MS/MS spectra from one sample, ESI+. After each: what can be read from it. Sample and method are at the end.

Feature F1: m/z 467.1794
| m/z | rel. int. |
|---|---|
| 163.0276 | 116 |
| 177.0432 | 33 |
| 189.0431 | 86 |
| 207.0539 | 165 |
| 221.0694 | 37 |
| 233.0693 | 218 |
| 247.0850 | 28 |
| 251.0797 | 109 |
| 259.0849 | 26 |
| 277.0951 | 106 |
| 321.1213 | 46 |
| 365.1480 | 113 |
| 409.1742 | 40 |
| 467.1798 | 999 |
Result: Unassigned. Elutes at 2.6 min.

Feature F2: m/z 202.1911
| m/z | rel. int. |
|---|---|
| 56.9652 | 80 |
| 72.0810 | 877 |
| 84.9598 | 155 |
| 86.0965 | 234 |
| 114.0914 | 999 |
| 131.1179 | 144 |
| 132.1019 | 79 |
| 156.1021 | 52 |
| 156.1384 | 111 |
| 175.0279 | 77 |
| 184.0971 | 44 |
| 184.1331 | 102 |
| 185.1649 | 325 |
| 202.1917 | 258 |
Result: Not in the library, but it fragments like N1-Acetylspermidine (CC(=O)NCCCNCCCCN) offset by +14.0157 = +CH2. That gives C10H23N3O ([M+H]+). Most simply one more CH2 (methylated form or homolog), position undetermined. Treat the relationship as a lead only. Elutes at 0.5 min.

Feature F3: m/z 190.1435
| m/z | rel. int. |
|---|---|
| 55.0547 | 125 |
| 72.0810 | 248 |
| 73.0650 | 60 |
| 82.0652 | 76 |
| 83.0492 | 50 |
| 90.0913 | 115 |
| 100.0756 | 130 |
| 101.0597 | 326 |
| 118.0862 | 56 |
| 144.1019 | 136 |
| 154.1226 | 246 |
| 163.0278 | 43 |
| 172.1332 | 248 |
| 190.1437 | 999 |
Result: C9H20NO3+; most likely C9H19NO3 as [M+H]+. No structure assigned. Elutes at 0.4 min.
Ranked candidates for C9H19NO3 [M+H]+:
  CC(O)C(C)NCCCCC(=O)O (in silico), p=8%
  5-(4-hydroxybutylamino)pentanoic acid, O=C(O)CCCCNCCCCO, p=7%
  other, p=85%

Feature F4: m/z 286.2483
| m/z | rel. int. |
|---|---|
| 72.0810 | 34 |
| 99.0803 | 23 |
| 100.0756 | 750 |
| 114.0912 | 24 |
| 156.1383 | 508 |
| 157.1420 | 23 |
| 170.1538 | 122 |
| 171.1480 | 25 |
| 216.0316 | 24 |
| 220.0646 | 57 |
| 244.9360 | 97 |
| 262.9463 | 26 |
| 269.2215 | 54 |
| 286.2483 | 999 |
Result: C15H32N3O2+; most likely C15H31N3O2 as [M+H]+. No structure assigned. Elutes at 2.5 min.
Ranked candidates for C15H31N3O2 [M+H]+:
  CCCCCC(=O)NCCCCNCCCNC(C)=O (in silico), p=9%
  CC(=O)NCCCCNCCCNC(=O)C(C)C(C)C (in silico), p=4%
  CCCCCC(=O)NCCCNCCCCNC(C)=O (in silico), p=4%
  CC(=O)NCCCNCCCCNC(=O)C(C)C(C)C (in silico), p=3%
  other, p=80%

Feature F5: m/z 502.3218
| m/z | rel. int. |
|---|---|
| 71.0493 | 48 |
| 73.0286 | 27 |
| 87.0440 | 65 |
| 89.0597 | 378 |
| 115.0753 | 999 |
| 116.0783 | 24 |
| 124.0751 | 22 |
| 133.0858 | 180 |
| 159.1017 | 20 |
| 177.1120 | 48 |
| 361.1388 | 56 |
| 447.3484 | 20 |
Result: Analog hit: undecaethylene glycol | OCCOCCOCCOCCOCCOCCOCCOCCOCCOCCOCCO | [M+NH4]+ | delta -18.0106 | -H2O. Ion formula C22H48NO11+. The formula is firmer than the structure. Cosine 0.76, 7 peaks. Elutes at 3.7 min.

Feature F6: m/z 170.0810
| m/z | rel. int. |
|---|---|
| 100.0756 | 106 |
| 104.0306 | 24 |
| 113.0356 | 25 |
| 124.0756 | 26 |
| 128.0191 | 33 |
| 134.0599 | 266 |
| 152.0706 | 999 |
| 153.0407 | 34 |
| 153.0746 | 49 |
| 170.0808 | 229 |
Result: C8H12NO3+; most likely C8H11NO3 as [M+H]+. No structure assigned. Elutes at 0.4 min.
Ranked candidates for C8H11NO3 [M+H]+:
  pyridoxine, Cc1ncc(CO)c(CO)c1O, p=39%
  other, p=61%

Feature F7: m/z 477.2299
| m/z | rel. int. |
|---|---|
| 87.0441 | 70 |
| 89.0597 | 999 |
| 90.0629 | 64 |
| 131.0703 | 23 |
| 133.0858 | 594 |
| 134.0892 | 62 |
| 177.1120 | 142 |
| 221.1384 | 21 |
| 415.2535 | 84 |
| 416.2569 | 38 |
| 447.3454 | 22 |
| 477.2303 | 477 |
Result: Composition C21H34N4NaO7+; not identified further. This ion alone may not settle the call. Elutes at 2.5 min.

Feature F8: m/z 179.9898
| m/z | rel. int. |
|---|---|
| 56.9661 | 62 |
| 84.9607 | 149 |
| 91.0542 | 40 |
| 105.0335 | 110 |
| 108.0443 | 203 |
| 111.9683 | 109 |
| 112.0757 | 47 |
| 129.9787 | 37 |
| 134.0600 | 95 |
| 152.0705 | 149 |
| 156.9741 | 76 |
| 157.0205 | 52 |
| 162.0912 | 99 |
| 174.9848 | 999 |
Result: Unassigned. Elutes at 1.2 min.

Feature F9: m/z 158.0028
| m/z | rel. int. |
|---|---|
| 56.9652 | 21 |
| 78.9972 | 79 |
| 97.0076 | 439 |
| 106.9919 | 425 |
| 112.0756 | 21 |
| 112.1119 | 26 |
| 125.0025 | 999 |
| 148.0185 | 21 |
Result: Not annotated. Elutes at 4.2 min.

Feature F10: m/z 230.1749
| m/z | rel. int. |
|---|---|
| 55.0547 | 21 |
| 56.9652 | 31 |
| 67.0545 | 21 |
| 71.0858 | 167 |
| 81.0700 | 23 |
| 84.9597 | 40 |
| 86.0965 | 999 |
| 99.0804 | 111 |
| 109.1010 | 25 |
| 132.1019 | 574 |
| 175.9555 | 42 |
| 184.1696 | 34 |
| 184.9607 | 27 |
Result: Level 3: related to the [M+H]+ ion of Leu-C7:0, CCCCCCC(=O)NC(CC(C)C)C(=O)O, with -CH2 (-14.0157 Da). Likely C12H23NO3, observed as [M+H]+. Probably one CH2 fewer (demethylated form or lower homolog); the site is not known. The link is tentative. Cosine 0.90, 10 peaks. Elutes at 4.3 min.

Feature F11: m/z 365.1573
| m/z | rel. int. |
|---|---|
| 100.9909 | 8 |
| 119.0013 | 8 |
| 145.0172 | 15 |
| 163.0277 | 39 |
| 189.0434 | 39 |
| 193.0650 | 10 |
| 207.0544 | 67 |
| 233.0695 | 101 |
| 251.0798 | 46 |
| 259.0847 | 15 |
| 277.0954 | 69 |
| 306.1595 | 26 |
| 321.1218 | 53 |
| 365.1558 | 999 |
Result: No annotation. Elutes at 2.1 min.

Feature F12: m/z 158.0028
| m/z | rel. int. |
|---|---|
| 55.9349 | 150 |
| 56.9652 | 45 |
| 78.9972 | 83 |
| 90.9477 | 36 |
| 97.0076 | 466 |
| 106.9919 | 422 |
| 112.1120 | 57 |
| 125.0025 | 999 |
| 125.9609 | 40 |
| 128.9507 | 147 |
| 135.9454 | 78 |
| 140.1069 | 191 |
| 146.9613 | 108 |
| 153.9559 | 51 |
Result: No confident match or formula. Elutes at 0.8 min.

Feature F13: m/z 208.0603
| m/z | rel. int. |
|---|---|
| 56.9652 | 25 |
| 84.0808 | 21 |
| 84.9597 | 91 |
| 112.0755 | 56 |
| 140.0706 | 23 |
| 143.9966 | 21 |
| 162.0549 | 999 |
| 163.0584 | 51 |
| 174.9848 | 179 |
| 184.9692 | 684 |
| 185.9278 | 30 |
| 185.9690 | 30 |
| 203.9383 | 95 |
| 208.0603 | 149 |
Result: C10H10NO4+; most likely C10H9NO4 as [M+H]+. No structure assigned. Elutes at 1.1 min.
Ranked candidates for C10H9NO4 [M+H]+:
  2-(6-hydroxy-2-oxo-1,3-dihydroindol-3-yl)acetic acid, O=C(O)CC1C(=O)Nc2cc(O)ccc21, p=15%
  2-(5-hydroxy-2-oxo-1,3-dihydroindol-3-yl)acetic acid, O=C(O)CC1C(=O)Nc2ccc(O)cc21 (in silico), p=7%
  2-(7-hydroxy-2-oxo-1,3-dihydroindol-3-yl)acetic acid, O=C(O)CC1C(=O)Nc2c(O)cccc21, p=4%
  other, p=74%

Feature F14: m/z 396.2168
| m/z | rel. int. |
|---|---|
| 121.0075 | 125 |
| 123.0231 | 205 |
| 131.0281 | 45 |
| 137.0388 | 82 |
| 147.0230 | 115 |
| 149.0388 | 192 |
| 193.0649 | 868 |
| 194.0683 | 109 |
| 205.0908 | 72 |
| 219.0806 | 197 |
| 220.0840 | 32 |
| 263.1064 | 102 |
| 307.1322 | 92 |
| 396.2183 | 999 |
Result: No confident match or formula. Elutes at 2.4 min.

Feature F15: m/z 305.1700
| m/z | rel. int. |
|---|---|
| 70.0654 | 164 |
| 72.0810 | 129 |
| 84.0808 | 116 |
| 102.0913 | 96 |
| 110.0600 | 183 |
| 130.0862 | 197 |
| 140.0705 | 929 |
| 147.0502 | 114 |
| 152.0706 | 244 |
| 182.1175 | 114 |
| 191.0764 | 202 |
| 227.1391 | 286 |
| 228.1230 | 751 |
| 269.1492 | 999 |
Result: Tentative composition C13H25N2O6+. Elutes at 0.4 min.

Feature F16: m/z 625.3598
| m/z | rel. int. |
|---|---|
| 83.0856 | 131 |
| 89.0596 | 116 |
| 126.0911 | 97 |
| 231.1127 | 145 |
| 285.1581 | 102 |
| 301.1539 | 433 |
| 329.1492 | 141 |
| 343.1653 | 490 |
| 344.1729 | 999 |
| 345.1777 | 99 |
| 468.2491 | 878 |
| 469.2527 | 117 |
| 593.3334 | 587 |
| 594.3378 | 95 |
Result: C34H49N4O7+; most likely C34H48N4O7 as [M+H]+. No structure assigned. Elutes at 4.0 min.

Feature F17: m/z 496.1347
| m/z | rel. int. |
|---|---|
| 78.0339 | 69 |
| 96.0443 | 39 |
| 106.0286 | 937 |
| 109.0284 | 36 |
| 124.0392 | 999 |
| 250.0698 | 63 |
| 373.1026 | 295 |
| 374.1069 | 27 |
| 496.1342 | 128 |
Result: C24H22N3O9+; most likely C24H21N3O9 as [M+H]+. No structure assigned. Elutes at 2.5 min.
Ranked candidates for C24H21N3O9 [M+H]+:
  O=C(OC1C(O)C(O)C(O)C(OC(=O)c2cccnc2)C1OC(=O)c1cccnc1)c1cccnc1, p=17%
  O=C(OC1C(O)C(O)C(OC(=O)c2cccnc2)C(OC(=O)c2cccnc2)C1O)c1cccnc1, p=17%
  O=C(OCC1OC(OC(=O)c2cccnc2)C(O)C(OC(=O)c2cccnc2)C1O)c1cccnc1, p=16%
  other, p=50%

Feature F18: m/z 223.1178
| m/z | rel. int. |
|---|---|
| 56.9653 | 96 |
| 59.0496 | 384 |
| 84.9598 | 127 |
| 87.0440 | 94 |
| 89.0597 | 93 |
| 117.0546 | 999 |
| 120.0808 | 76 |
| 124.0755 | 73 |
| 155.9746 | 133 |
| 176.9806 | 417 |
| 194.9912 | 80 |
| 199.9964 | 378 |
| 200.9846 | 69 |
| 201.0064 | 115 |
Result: C9H19O6+; most likely C9H18O6 as [M+H]+. No structure assigned. Elutes at 1.1 min.
Ranked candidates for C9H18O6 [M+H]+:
  methyl 2-[2-[2-(2-hydroxyethoxy)ethoxy]ethoxy]acetate, COC(=O)COCCOCCOCCO, p=8%
  2-[2-(2-hydroxyethoxy)ethoxy]ethyl 2-methoxyacetate, COCC(=O)OCCOCCOCCO, p=6%
  other, p=86%

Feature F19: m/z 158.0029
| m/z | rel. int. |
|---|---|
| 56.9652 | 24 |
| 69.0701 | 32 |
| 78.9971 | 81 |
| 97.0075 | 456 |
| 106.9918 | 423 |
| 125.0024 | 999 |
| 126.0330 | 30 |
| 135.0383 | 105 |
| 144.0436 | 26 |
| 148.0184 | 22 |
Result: No confident match or formula. Elutes at 3.6 min.

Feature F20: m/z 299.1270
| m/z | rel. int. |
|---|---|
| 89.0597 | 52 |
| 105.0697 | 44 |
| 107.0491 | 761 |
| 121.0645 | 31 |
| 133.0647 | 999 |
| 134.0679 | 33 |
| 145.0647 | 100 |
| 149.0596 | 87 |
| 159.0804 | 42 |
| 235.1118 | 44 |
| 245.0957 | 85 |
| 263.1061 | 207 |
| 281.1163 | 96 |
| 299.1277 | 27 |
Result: [M+H]+ of Enterolactone (C18H18O4); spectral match. O=C1OCC(Cc2cccc(O)c2)C1Cc1cccc(O)c1. Elutes at 4.2 min.

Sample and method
Organism or sample type: Homo sapiens
Instrument: Q Exactive
Study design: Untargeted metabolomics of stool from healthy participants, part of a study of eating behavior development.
Extract: ethanol-water (9:1)
Material: stool
Clinical group: healthy
Method: C18 RP-UHPLC, Q Exactive, positive mode
Dataset: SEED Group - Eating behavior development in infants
Keywords: Metabolomics
Accession: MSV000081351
